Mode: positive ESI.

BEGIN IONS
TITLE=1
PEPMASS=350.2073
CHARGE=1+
84.045 1 C4H6NO+
84.081 3 C5H10N+
85.029 3 C4H5O2+
86.097 2 C5H12N+
104.054 1
110.072 1 C5H8N3+
120.081 2 C8H10N+
129.103 2 C6H13N2O+
134.097 2 C9H12N+
148.076 1 C9H10NO+
155.118 4 C8H15N2O+
160.098 1 C7H14NO3+
162.091 9 C10H12NO+
169.133 1 C9H17N2O+
180.102 5 C10H14NO2+
187.060 1
203.121 3
233.134 2
233.166 1 C14H21N2O+
247.183 1
262.191 16 C15H24N3O+ (loss of C3H4O3)
263.175 9 C15H23N2O2+ (loss of C3H5NO2)
288.207 1 C17H26N3O+ (loss of CH2O3)
304.201 4
306.217 20 C17H28N3O2+ (loss of CO2)
308.197 5 C16H26N3O3+ (loss of C2H2O)
332.199 1
350.209 100 C18H28N3O4+ precursor
END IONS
The ion is C18H28N3O4+. Retention 97 s.

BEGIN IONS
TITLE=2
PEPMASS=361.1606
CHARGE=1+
84.045 1 C4H6NO+
84.081 4 C5H10N+
86.097 3 C5H12N+
129.102 6 C6H13N2O+
130.050 2 C5H8NO3+
147.076 2 C5H11N2O3+
152.071 1 C8H10NO2+
184.084 2 C8H12N2O3+•
213.087 2 C9H13N2O4+
223.071 2
237.087 1
244.105 3 C10H16N2O5+•
255.097 2 C11H15N2O5+
268.105 3 C12H16N2O5+•
269.113 17 C12H17N2O5+ (loss of C3H8O3)
275.124 1 C11H19N2O6+ (loss of C4H6O2)
286.116 1
287.124 1 C12H19N2O6+ (loss of C3H6O2)
293.113 2 C14H17N2O5+ (loss of CH8O3)
296.100 5 C13H16N2O6+•
297.108 2 C13H17N2O6+ (loss of C2H8O2)
315.118 1 C13H19N2O7+ (loss of C2H6O)
317.133 1 C13H21N2O7+ (loss of C2H4O)
328.126 7 C14H20N2O7+•
329.134 11 C14H21N2O7+ (loss of CH4O)
331.150 2 C14H23N2O7+ (loss of CH2O)
346.137 4 C14H22N2O8+•
361.160 100 C15H25N2O8+ precursor
END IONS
Ion C15H25N2O8+, likely [M+H]+ of C15H24N2O8; structure open. Retention 57 s.

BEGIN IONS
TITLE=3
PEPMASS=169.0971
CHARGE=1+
78.968 3
79.055 2 C6H7+ (loss of C2H6N2O2)
81.034 2 C5H5O+ (loss of C3H8N2O)
81.071 9 C6H9+ (loss of C2H4N2O2)
84.081 3 C5H10N+ (loss of C3H3NO2)
95.050 2 C6H7O+ (loss of C2H6N2O)
95.086 5 C7H11+ (loss of CH2N2O2)
98.061 3 C5H8NO+ (loss of C3H5NO)
105.070 2
109.029 4 C6H5O2+ (loss of C2H8N2)
109.065 14 C7H9O+ (loss of CH4N2O)
109.076 5 C6H9N2+ (loss of C2H4O2)
109.101 4
110.084 4
111.044 2 C6H7O2+ (loss of C2H6N2)
120.081 2
123.081 8
123.117 4
124.112 2
128.019 7
137.071 3 C7H9N2O+ (loss of CH4O)
139.087 2 C7H11N2O+ (loss of CH2O)
146.030 2
151.075 4
151.087 6 C8H11N2O+ (loss of H2O)
151.112 2
154.074 35 C7H10N2O2+•
169.097 100 C8H13N2O2+ precursor
END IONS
Ion C8H13N2O2+, likely [M+H]+ of C8H12N2O2; structure open. Retention 51 s.

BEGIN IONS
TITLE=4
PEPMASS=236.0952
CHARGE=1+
82.066 9 C5H8N+
84.960 5
86.097 4
102.055 20 C4H8NO2+
113.060 4
114.063 5
128.071 4 C6H10NO2+
130.069 7 C6H12NS+
133.032 34 C5H9O2S+
142.086 96 C7H12NO2+ (loss of C2H6O2S)
176.074 39 C7H14NO2S+ (loss of C2H4O2)
190.090 100 C8H16NO2S+ (loss of CH2O2)
212.947 6
218.117 4
230.957 6
236.095 22 C9H18NO4S+ precursor
END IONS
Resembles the [M+H]+ spectrum of N-lactoyl-Methionine (CSCCC(NC(=O)C(C)O)C(=O)O, m/z 222.0795); the precursor differs by +CH2. Ion C9H18NO4S+, neutral C9H17NO4S. The scaffold is a hypothesis. Retention 86 s.

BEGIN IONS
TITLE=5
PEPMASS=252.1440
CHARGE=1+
104.107 100 C5H14NO+
132.102 17 C6H14NO2+
252.144 90 C10H22NO6+ precursor
END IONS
Ion formula probably C10H22NO6+. Retention 40 s.

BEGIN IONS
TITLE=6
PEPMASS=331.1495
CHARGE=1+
84.045 13 C4H6NO+
84.081 67 C5H10N+
86.097 90 C5H12N+
101.108 4 C5H13N2+
115.087 5 C5H11N2O+
129.102 69 C6H13N2O+
130.086 70 C6H12NO2+
147.113 100 C6H15N2O2+
157.134 76 C8H17N2O+
175.118 5
185.128 17 C9H17N2O2+
218.149 21
225.088 6 C10H13N2O4+
232.141 5
260.198 8
273.108 8 C11H17N2O6+ (loss of C3H6O)
316.126 5
331.152 70 C14H23N2O7+ precursor
END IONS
Ion C14H23N2O7+, likely [M+H]+ of C14H22N2O7; structure open. Class: Carboxylic acids and derivatives. Retention 46 s.

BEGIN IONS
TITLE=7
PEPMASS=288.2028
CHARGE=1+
84.045 9 C4H6NO+
84.081 37 C5H10N+
85.085 3
86.097 55 C5H12N+
102.055 3
110.072 3 C5H8N3+
112.087 6 C5H10N3+
115.087 6 C5H11N2O+
116.071 22 C5H10NO2+
129.102 28 C6H13N2O+
130.050 3
130.086 4 C6H12NO2+
130.097 3 C5H12N3O+
145.097 5
147.113 4 C6H15N2O2+
156.113 13 C7H14N3O+
157.108 3 C6H13N4O+
157.133 2
158.093 11 C6H12N3O2+
173.129 3
175.119 59 C6H15N4O2+
229.153 3
253.166 6 C12H21N4O2+ (loss of H2O + NH3)
271.176 11 C12H23N4O3+ (loss of NH3)
288.203 100 C12H26N5O3+ precursor
END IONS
C12H25N5O3, [M+H]+: isoleucylarginine or an isomer (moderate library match). CCC(C)C(N)C(=O)NC(CCCN=C(N)N)C(=O)O. Retention 52 s.

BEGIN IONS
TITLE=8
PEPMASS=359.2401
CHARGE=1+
84.045 3 C4H6NO+
84.081 6 C5H10N+
86.097 16 C5H12N+
112.087 8 C5H10N3+
115.087 4 C5H11N2O+
116.071 2 C5H10NO2+
129.102 6 C6H13N2O+
130.087 5 C6H12NO2+
140.082 4 C6H10N3O+
143.118 5 C7H15N2O+
157.108 7 C6H13N4O+
171.113 2 C8H15N2O2+
172.108 8 C7H14N3O2+
175.119 4 C6H15N4O2+
183.149 7 C10H19N2O+
187.108 2 C8H15N2O3+
210.160 3 C11H20N3O+
211.144 2 C11H19N2O2+
212.103 2 C9H14N3O3+
225.171 16 C11H21N4O+
229.130 7 C9H17N4O3+
242.197 3 C11H24N5O+
253.166 5 C12H21N4O2+
270.192 5 C12H24N5O2+ (loss of C3H7NO2)
271.176 6 C12H23N4O3+ (loss of C3H8N2O)
288.203 12 C12H26N5O3+ (loss of C3H5NO)
342.213 10 C15H28N5O4+ (loss of NH3)
359.240 100 C15H31N6O4+ precursor
END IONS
Ion C15H31N6O4+, likely [M+H]+ of C15H30N6O4; structure open. Retention 59 s.

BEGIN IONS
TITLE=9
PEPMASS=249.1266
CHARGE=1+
104.053 16 C4H10NS+
133.032 22 C5H9O2S+
150.058 100 C5H12NO2S+ (loss of C5H9NO)
155.118 9 C8H15N2O+ (loss of C2H6O2S)
203.122 6 C9H19N2OS+ (loss of CH2O2)
231.139 4
249.127 31 C10H21N2O3S+ precursor
END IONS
Ion C10H21N2O3S+, likely [M+H]+ of C10H20N2O3S; structure open. Retention 93 s.

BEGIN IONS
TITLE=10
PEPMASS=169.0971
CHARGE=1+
79.055 8 C6H7+ (loss of C2H6N2O2)
81.071 25 C6H9+ (loss of C2H4N2O2)
86.956 4
95.050 6 C6H7O+ (loss of C2H6N2O)
95.086 11 C7H11+ (loss of CH2N2O2)
98.060 7 C5H8NO+ (loss of C3H5NO)
101.042 4
105.070 6
107.086 4
109.029 7 C6H5O2+ (loss of C2H8N2)
109.065 48 C7H9O+ (loss of CH4N2O)
109.101 8
111.044 9 C6H7O2+ (loss of C2H6N2)
111.081 6 C7H11O+ (loss of CH2N2O)
123.081 26
123.117 6
124.076 4 C7H10NO+ (loss of CH3NO)
127.076 4 C7H11O2+ (loss of CH2N2)
128.019 8
137.060 4
141.103 5 C7H13N2O+ (loss of CO)
151.075 10
151.087 11 C8H11N2O+ (loss of H2O)
151.112 4
152.070 5 C8H10NO2+ (loss of NH3)
154.074 100 C7H10N2O2+•
169.097 96 C8H13N2O2+ precursor
END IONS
Ion C8H13N2O2+, likely [M+H]+ of C8H12N2O2; structure open. Retention 86 s.

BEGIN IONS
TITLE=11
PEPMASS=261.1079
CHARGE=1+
80.948 1
82.945 2
108.045 1 C6H6NO+
126.055 2 C6H8NO2+
138.055 1 C7H8NO2+
140.070 1 C7H10NO2+
150.055 1 C8H8NO2+
152.058 1
153.066 4 C7H9N2O2+
154.050 1 C7H8NO3+
154.073 1
166.050 1 C8H8NO3+ (loss of C2H9NO3)
167.081 4 C8H11N2O2+ (loss of C2H6O4)
168.065 1 C8H10NO3+ (loss of C2H7NO3)
170.045 1 C7H8NO4+ (loss of C3H9NO2)
197.055 1 C8H9N2O4+ (loss of C2H8O2)
198.063 1
198.077 1 C9H12NO4+ (loss of CH5NO2)
199.071 1 C8H11N2O4+ (loss of C2H6O2)
200.079 1
202.095 14
213.087 5 C9H13N2O4+ (loss of CH4O2)
215.102 2 C9H15N2O4+ (loss of CH2O2)
225.087 2 C10H13N2O4+ (loss of 2 H2O)
246.084 11 C9H14N2O6+•
261.108 100 C10H17N2O6+ precursor
END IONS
Ion C10H17N2O6+, likely [M+H]+ of C10H16N2O6; structure open. Retention 37 s.
Possible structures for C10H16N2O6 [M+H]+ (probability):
  COC1=C(N)CC(O)(CO)C(O)C1=NCC(=O)O (in silico): 0.12
  COC1=C(N)C(O)C(O)(CO)CC1=NCC(=O)O (in silico): 0.07
  something else: 0.81

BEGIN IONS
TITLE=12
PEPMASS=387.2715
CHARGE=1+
84.045 2 C4H6NO+
84.081 3 C5H10N+
86.097 4 C5H12N+
112.087 3 C5H10N3+
115.087 2 C5H11N2O+
129.103 2 C6H13N2O+
130.086 12 C6H12NO2+
142.098 10 C6H12N3O+
147.113 2 C6H15N2O2+
171.149 30 C9H19N2O+
172.108 24 C7H14N3O2+
187.108 3 C8H15N2O3+
189.135 4 C7H17N4O2+
199.144 8 C10H19N2O2+
203.102 7 C8H15N2O4+
271.176 11 C12H23N4O3+
288.203 2 C12H26N5O3+ (loss of C5H9NO)
352.234 1 C17H30N5O3+ (loss of H2O + NH3)
370.244 4 C17H32N5O4+ (loss of NH3)
387.271 100 C17H35N6O4+ precursor
END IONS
Ion C17H35N6O4+, likely [M+H]+ of C17H34N6O4; structure open. Class: Polypeptides. Retention 80 s.
Possible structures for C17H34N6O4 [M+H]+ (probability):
  COC(=O)C(CCCN=C(N)N)NC(=O)C(NC(=O)C(N)C(C)C)C(C)C (in silico): 0.09
  CC(C)C(N)C(=O)NC(C(=O)NC(CCCCN=C(N)N)C(=O)O)C(C)C (in silico): 0.03
  something else: 0.88

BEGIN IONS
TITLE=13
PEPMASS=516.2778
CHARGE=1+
83.061 16 C4H7N2+
84.045 51 C4H6NO+
84.081 10 C5H10N+
86.097 73 C5H12N+
101.071 23 C4H9N2O+
128.082 41 C5H10N3O+
129.066 42 C5H9N2O2+
129.103 11 C6H13N2O+
130.050 44 C5H8NO3+
146.092 25 C5H12N3O2+
147.076 100 C5H11N2O3+
197.128 6 C10H17N2O2+
211.119 30
212.103 10 C9H14N3O3+
222.087 6 C10H12N3O3+
223.072 9 C10H11N2O4+
239.114 69
240.098 51 C10H14N3O4+
242.150 6 C11H20N3O3+
243.133 7
257.124 27
260.160 47 C11H22N3O4+
325.188 7 C15H25N4O4+
352.198 18
353.182 14 C16H25N4O5+
370.209 16 C16H28N5O5+
481.241 7 C21H33N6O7+ (loss of H2O + NH3)
498.266 51 C21H36N7O7+ (loss of H2O)
END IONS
Ion C21H38N7O8+, likely [M+H]+ of C21H37N7O8; structure open. Retention 70 s.

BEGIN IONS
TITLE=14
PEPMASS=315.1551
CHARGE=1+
197.092 2 C9H13N2O3+
209.092 3 C10H13N2O3+
240.110 2
241.118 3 C11H17N2O4+ (loss of C3H6O2)
251.102 3 C12H15N2O4+ (loss of C2H8O2)
257.113 38 C11H17N2O5+ (loss of C3H6O)
269.113 3 C12H17N2O5+ (loss of C2H6O)
279.134 2 C14H19N2O4+ (loss of 2 H2O)
300.131 20 C13H20N2O6+•
315.155 100 C14H23N2O6+ precursor
END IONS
Ion C14H23N2O6+, likely [M+H]+ of C14H22N2O6; structure open. Retention 57 s.

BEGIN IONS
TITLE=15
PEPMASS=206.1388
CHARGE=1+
75.045 15 C3H7O2+
83.050 1 C5H7O+
84.053 1
84.081 1 C5H10N+
86.097 1 C5H12N+
87.045 6 C4H7O2+
89.024 3 C3H5O3+
103.039 1 C4H7O3+
104.107 2 C5H14NO+
110.072 1
111.044 1 C6H7O2+ (loss of C3H13NO2)
112.048 2
115.039 2
116.043 2
118.087 2 C5H12NO2+ (loss of C4H8O2)
144.074 1
146.060 1
147.065 11 C6H11O4+ (loss of C3H9N)
206.138 100 C9H20NO4+ precursor
END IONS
The ion is C9H20NO4+. Retention 58 s.

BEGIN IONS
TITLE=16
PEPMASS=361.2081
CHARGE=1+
83.061 6 C4H7N2+
84.045 14 C4H6NO+
84.081 8 C5H10N+
86.097 100 C5H12N+
101.072 6 C4H9N2O+
102.056 10 C4H8NO2+
120.066 36 C4H10NO3+
129.066 9 C5H9N2O2+
129.102 11 C6H13N2O+
131.118 19 C6H15N2O+
141.066 6 C6H9N2O2+
147.076 11 C5H11N2O3+
171.113 8 C8H15N2O2+
173.093 8 C7H13N2O3+
175.120 9 C6H15N4O2+
187.145 6 C9H19N2O2+
196.145 34 C10H18N3O+
197.128 23 C10H17N2O2+
201.073 16
208.097 7
213.087 6 C9H13N2O4+
214.155 15 C10H20N3O2+
224.140 13 C11H18N3O2+
225.123 14 C11H17N2O3+
230.114 20 C9H16N3O4+
242.150 26 C11H20N3O3+
326.172 15 C15H24N3O5+ (loss of H2O + NH3)
343.198 21 C15H27N4O5+ (loss of H2O)
END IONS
Ion C15H29N4O6+, likely [M+H]+ of C15H28N4O6; structure open. Retention 84 s.
Possible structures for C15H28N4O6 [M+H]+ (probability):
  Gln-Leu-Thr, CC(C)CC(NC(=O)C(N)CCC(N)=O)C(=O)NC(C(=O)O)C(C)O: 0.11
  Gln-Ile-Thr, CCC(C)C(NC(=O)C(N)CCC(N)=O)C(=O)NC(C(=O)O)C(C)O: 0.08
  something else: 0.81

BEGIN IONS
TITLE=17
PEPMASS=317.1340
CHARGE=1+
84.045 4 C4H6NO+
84.081 23 C5H10N+
86.097 25 C5H12N+
101.108 2 C5H13N2+
129.102 26 C6H13N2O+
130.050 3 C5H8NO3+
130.086 24 C6H12NO2+
133.061 4 C4H9N2O3+
143.118 33 C7H15N2O+
147.076 5 C5H11N2O3+
147.113 32 C6H15N2O2+
157.134 4 C8H17N2O+
159.117 2 C12H15+
171.113 4 C8H15N2O2+
187.058 5
204.134 3
209.092 3 C10H13N2O3+
211.071 4 C9H11N2O4+
215.102 4 C9H15N2O4+
224.092 3 C11H14NO4+ (loss of C2H7NO3)
253.081 3
258.121 4 C11H18N2O5+•
259.093 7 C10H15N2O6+ (loss of C3H6O)
269.114 3 C12H17N2O5+ (loss of CH4O2)
271.010 12
299.125 3 C13H19N2O6+ (loss of H2O)
302.111 6 C12H18N2O7+•
317.134 100 C13H21N2O7+ precursor
END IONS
Ion C13H21N2O7+, likely [M+H]+ of C13H20N2O7; structure open. Retention 47 s.

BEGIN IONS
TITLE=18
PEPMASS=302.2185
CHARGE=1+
84.081 4 C5H10N+
86.097 52 C5H12N+
115.087 3 C5H11N2O+
129.102 4 C6H13N2O+
130.086 16 C6H12NO2+
147.113 2 C6H15N2O2+
156.113 22 C7H14N3O+
172.108 31 C7H14N3O2+
189.135 6 C7H17N4O2+
253.166 5 C12H21N4O2+ (loss of CH7NO)
285.192 8
302.218 100 C13H28N5O3+ precursor
END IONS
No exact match. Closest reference: isoleucylarginine, CCC(C)C(N)C(=O)NC(CCCN=C(N)N)C(=O)O ([M+H]+ 288.2030), shifted by +14.0157 (+CH2). So [M+H]+ of C13H27N5O3. The scaffold is a hypothesis. Retention 92 s.

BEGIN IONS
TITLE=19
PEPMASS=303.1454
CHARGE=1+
83.061 4 C4H7N2+
110.072 100 C5H8N3+
156.077 8 C6H10N3O2+
186.100 15
230.090 11
245.113 88
257.139 7 C14H17N4O+ (loss of CH2O2)
285.134 11 C15H17N4O2+ (loss of H2O)
303.146 18 C15H19N4O3+ precursor
END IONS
Ion C15H19N4O3+, likely [M+H]+ of C15H18N4O3; structure open. Class: Carboxylic acids and derivatives. Retention 66 s.
Possible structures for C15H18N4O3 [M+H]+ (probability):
  Histidinyl-Phenylalanine, NC(Cc1cnc[nH]1)C(=O)NC(Cc1ccccc1)C(=O)O: 0.34
  Phe-his, NC(Cc1ccccc1)C(=O)NC(Cc1cnc[nH]1)C(=O)O: 0.04
  something else: 0.62

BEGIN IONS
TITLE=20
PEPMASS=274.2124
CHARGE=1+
84.045 5 C4H6NO+
84.081 53 C5H10N+
86.097 58 C5H12N+
114.055 5 C5H8NO2+
126.037 4
129.102 66 C6H13N2O+
143.118 5 C7H15N2O+
144.102 96 C7H14NO2+
161.128 100 C7H17N2O2+
174.076 17
175.080 21
175.120 5
224.038 13
232.928 13
242.048 13
242.186 6 C12H24N3O2+ (loss of CH4O)
250.939 7
256.201 6 C13H26N3O2+ (loss of H2O)
274.212 79 C13H28N3O3+ precursor
END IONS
Ion C13H28N3O3+, likely [M+H]+ of C13H27N3O3; structure open. Class: Carboxylic acids and derivatives. Retention 74 s.

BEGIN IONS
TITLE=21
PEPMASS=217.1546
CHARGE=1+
80.948 16
81.070 5 C6H9+
84.045 11 C4H6NO+
84.081 28 C5H10N+
86.097 90 C5H12N+
90.977 6
91.054 5 C7H7+
93.070 5 C7H9+
97.065 5 C6H9O+
105.070 5 C8H9+
107.085 5 C8H11+
110.071 7
111.044 5 C6H7O2+
116.071 4 C5H10NO2+
118.087 65 C5H12NO2+ (loss of C5H9NO)
120.081 14 C8H10N+ (loss of C2H11NO3)
129.102 18 C6H13N2O+ (loss of C4H8O2)
130.086 5 C6H12NO2+ (loss of C4H9NO)
136.075 4 C8H10NO+ (loss of C2H11NO2)
143.034 11
144.102 7 C7H14NO2+ (loss of C3H7NO)
146.117 20 C7H16NO2+ (loss of C3H5NO)
153.053 6
156.077 5
171.117 5
171.149 42 C9H19N2O+ (loss of CH2O2)
199.145 6 C10H19N2O2+ (loss of H2O)
217.154 100 C10H21N2O3+ precursor
END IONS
Ion C10H21N2O3+, likely [M+H]+ of C10H20N2O3; structure open. Class: Carboxylic acids and derivatives. Retention 71 s.

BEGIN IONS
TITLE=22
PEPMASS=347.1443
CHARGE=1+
84.045 10 C4H6NO+
84.081 13 C5H10N+
86.097 18 C5H12N+
110.072 3
120.066 4 C4H10NO3+
129.102 17 C6H13N2O+
130.050 11 C5H8NO3+
130.086 3 C6H12NO2+
133.060 4 C4H9N2O3+
143.118 3 C7H15N2O+
147.076 15 C5H11N2O3+
147.113 4 C6H15N2O2+
164.034 6 C8H6NO3+
173.129 7 C8H17N2O2+
183.113 4 C9H15N2O2+
208.061 3
216.099 3
217.082 4 C8H13N2O5+
234.109 10
241.082 3 C10H13N2O5+
261.108 3 C10H17N2O6+ (loss of C4H6O2)
267.098 3 C12H15N2O5+ (loss of C2H8O3)
271.093 3 C11H15N2O6+ (loss of C3H8O2)
297.108 3 C13H17N2O6+ (loss of CH6O2)
315.119 27 C13H19N2O7+ (loss of CH4O)
329.135 34 C14H21N2O7+ (loss of H2O)
329.179 4
347.145 100 C14H23N2O8+ precursor
END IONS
Ion formula probably C14H23N2O8+. Retention 51 s.

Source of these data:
Source given for the study: environmental samples
Acquired on: Q Exactive
This injection: material: seawater dissolved organic matter; extract: PPL solid-phase extraction
Title: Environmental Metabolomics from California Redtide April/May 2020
